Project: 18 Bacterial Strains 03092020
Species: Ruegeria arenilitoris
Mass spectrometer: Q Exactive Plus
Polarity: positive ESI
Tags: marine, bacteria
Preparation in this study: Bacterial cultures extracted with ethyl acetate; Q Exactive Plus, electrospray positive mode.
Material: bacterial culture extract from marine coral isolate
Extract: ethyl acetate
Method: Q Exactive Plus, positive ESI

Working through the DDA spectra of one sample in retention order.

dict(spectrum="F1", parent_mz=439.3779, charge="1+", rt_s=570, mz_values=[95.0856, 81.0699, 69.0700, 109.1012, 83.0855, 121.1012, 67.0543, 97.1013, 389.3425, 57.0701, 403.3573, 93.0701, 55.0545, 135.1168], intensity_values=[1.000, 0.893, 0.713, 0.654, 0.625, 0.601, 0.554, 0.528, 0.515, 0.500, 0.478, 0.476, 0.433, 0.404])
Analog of MG 24:1; mass difference -2.0157, -H2. 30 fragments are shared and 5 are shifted. Likely C27H50O4, observed as [M+H]+. Probably two fewer hydrogens (one more ring or double bond); the site is not known. The link is tentative.
Fragment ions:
m/z 135.1168 C10H15+
m/z 121.1012 C9H13+
m/z 109.1012 C8H13+
m/z 97.1013 C7H13+
m/z 95.0856 C7H11+
m/z 93.0701 C7H9+
m/z 83.0855 C6H11+
m/z 81.0699 C6H9+
m/z 69.0700 C5H9+
m/z 67.0543 C5H7+
m/z 57.0701 C4H9+
m/z 55.0545 C4H7+

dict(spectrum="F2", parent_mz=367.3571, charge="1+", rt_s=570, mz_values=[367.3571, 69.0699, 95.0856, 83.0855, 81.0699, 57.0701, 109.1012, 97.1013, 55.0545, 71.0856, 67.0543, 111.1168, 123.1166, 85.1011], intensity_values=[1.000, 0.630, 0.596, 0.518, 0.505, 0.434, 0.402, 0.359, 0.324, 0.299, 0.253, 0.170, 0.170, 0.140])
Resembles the [M+H]+ spectrum of FA 22:1 (m/z 339.3258); the precursor differs by +C2H4. 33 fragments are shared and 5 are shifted. Ion C24H47O2+, neutral C24H46O2. Reads as C2H4 more (chain two carbons longer, or two methyls).
Fragment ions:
m/z 367.3571 precursor
m/z 123.1166 C9H15+
m/z 111.1168 C8H15+
m/z 109.1012 C8H13+
m/z 97.1013 C7H13+
m/z 95.0856 C7H11+
m/z 85.1011 C6H13+
m/z 83.0855 C6H11+
m/z 81.0699 C6H9+
m/z 71.0856 C5H11+
m/z 69.0699 C5H9+
m/z 67.0543 C5H7+
m/z 57.0701 C4H9+
m/z 55.0545 C4H7+

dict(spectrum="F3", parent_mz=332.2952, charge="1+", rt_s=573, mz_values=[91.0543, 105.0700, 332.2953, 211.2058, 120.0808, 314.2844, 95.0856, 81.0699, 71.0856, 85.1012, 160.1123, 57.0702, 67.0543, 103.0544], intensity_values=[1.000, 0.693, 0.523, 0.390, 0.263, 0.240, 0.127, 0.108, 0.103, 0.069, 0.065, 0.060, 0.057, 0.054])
Likely formula C22H37NO ([M+H]+, ion C22H38NO+). (p = 0.91).
Fragment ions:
m/z 332.2953 precursor
m/z 314.2844 C22H36N+
m/z 211.2058 C14H27O+
m/z 160.1123 C11H14N+
m/z 120.0808 C8H10N+
m/z 105.0700 C8H9+
m/z 103.0544 C8H7+
m/z 95.0856 C7H11+
m/z 91.0543 C7H7+
m/z 85.1012 C6H13+
m/z 81.0699 C6H9+
m/z 71.0856 C5H11+
m/z 67.0543 C5H7+
m/z 57.0702 C4H9+
